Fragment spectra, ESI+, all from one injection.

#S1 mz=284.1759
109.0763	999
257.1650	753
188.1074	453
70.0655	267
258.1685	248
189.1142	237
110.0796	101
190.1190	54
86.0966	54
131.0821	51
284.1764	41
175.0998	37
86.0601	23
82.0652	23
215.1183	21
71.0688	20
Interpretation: Ion formula C17H22N3O+; adduct and structure open. Observed at 1.9 min.

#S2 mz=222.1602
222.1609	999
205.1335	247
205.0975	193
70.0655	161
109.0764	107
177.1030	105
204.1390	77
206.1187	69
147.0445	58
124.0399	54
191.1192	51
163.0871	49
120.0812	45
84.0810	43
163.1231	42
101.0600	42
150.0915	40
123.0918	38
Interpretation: Ion formula C12H20N3O+; adduct and structure open. Observed at 2.1 min.

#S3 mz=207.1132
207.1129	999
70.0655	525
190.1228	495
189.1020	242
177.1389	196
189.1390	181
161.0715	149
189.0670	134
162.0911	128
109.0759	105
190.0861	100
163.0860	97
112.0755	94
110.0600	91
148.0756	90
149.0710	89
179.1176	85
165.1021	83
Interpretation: Ion formula C11H15N2O2+; adduct and structure open. Observed at 2.0 min.

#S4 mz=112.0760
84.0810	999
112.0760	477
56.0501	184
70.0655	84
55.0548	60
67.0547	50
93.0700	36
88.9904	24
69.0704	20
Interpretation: Ion formula C6H10NO+; adduct and structure open. Observed at 2.0 min.
Candidates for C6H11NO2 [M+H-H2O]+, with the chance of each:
- Pipecolic acid, O=C(O)C1CCCCN1, p=15%
- Nipecotic acid, O=C(O)C1CCCNC1, p=7%
- 2-(butylideneamino)acetic acid, CCCC=NCC(=O)O, p=4%
- none of these, p=74%

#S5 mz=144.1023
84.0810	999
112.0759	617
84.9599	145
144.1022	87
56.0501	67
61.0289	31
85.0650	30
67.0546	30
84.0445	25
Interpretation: Ion formula C7H14NO2+; adduct and structure open. Observed at 2.0 min.

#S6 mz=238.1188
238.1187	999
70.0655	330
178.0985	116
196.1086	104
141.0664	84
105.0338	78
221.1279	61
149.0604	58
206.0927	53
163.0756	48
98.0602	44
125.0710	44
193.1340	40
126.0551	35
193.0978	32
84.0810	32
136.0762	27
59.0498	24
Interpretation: Ion formula C11H16N3O3+; adduct and structure open. Observed at 2.0 min.

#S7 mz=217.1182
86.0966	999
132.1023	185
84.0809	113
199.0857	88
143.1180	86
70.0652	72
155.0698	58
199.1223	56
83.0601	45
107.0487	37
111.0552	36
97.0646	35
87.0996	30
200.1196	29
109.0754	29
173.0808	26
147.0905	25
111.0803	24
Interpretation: Likely formula C9H16N2O4 ([M+H]+, ion C9H17N2O4+). Likely class: Carboxylic acids and derivatives. Observed at 1.9 min.
Candidates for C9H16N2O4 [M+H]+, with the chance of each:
- 2-[(2-formamidoacetyl)amino]-4-methylpentanoic acid, CC(C)CC(NC(=O)CNC=O)C(=O)O, p=18%
- none of these, p=82%

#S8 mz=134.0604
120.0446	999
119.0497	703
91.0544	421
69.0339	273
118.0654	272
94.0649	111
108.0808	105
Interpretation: Ion formula C8H8NO+; adduct and structure open. Observed at 2.0 min.

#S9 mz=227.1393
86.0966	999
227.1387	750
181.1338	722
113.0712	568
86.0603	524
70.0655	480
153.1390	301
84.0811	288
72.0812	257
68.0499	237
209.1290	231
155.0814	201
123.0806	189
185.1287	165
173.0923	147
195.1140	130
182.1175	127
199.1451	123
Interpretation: Likely formula C11H18N2O3 ([M+H]+, ion C11H19N2O3+). Likely class: Carboxylic acids and derivatives. Observed at 1.9 min.

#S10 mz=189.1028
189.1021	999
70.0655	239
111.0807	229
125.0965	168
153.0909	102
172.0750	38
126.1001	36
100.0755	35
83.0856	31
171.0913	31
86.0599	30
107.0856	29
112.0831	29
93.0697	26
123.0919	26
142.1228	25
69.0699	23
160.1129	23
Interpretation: Ion formula C11H13N2O+; adduct and structure open. Observed at 1.9 min.

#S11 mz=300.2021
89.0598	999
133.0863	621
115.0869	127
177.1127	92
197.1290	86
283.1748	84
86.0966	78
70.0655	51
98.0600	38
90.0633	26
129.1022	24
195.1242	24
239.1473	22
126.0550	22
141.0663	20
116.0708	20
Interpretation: Best structure, with high confidence: Hexaethylene glycol, OCCOCCOCCOCCOCCOCCO (C12H26O7, [M+NH4]+). Likely class: Organooxygen compounds. Observed at 1.9 min.
Candidates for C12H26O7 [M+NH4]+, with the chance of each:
- Hexaethylene glycol, OCCOCCOCCOCCOCCOCCO, p=91%
- none of these, p=9%

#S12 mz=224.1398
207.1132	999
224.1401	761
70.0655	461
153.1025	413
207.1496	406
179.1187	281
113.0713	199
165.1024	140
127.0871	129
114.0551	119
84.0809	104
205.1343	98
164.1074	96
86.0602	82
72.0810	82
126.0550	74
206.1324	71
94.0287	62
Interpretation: Ion formula C11H18N3O2+; adduct and structure open. Observed at 2.1 min.

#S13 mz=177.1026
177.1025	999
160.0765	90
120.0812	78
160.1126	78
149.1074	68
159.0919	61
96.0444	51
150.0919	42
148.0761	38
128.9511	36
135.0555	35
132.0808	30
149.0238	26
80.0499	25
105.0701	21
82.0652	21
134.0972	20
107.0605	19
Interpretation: Ion formula C10H13N2O+; adduct and structure open. Observed at 2.0 min.

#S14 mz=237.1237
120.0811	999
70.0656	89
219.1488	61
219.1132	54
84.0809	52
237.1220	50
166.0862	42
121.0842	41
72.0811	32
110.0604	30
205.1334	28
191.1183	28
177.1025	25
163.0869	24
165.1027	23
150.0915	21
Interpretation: Likely formula C12H16N2O3 ([M+H]+, ion C12H17N2O3+). Likely class: Carboxylic acids and derivatives. Observed at 1.9 min.

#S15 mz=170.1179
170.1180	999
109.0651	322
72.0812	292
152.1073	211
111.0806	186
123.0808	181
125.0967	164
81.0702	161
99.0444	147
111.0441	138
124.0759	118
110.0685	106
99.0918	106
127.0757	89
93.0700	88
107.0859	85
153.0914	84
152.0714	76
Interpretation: Ion formula C9H16NO2+; adduct and structure open. Observed at 2.0 min.

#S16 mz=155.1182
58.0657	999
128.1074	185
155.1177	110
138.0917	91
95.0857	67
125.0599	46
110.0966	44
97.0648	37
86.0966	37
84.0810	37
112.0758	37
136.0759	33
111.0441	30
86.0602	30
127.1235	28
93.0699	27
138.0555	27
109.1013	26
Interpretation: Ion formula C8H15N2O+; adduct and structure open. Observed at 1.9 min.

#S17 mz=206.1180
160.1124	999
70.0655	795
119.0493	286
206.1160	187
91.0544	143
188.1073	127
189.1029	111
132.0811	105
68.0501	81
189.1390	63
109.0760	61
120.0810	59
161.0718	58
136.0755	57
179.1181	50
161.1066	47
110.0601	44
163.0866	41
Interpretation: Ion formula C12H16NO2+; adduct and structure open. Observed at 1.9 min.

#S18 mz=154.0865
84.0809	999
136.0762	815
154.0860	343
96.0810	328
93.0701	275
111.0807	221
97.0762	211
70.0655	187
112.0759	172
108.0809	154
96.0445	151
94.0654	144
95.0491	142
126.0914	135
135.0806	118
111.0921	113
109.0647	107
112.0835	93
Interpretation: Ion formula C8H12NO2+; adduct and structure open. Observed at 1.9 min.

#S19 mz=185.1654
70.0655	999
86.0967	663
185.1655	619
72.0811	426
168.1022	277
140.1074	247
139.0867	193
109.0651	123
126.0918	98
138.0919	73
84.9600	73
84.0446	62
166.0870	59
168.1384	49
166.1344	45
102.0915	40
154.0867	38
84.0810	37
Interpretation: Ion formula C10H21N2O+; adduct and structure open. Likely class: Carboxylic acids and derivatives. Observed at 2.0 min.

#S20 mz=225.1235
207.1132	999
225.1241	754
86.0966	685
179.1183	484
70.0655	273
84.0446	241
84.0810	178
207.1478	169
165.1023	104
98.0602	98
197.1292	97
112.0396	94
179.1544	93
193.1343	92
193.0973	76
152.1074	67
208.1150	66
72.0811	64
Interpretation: Ion formula C11H17N2O3+; adduct and structure open. Observed at 1.9 min.

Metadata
Organism or sample type: Homo sapiens
Acquired on: Q Exactive
Method: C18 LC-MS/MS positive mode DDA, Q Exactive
Material: tooth crown (enamel and dentin)
Treatment: hydrogen peroxide bleaching
Dataset: phase 3 300 human teeth samples
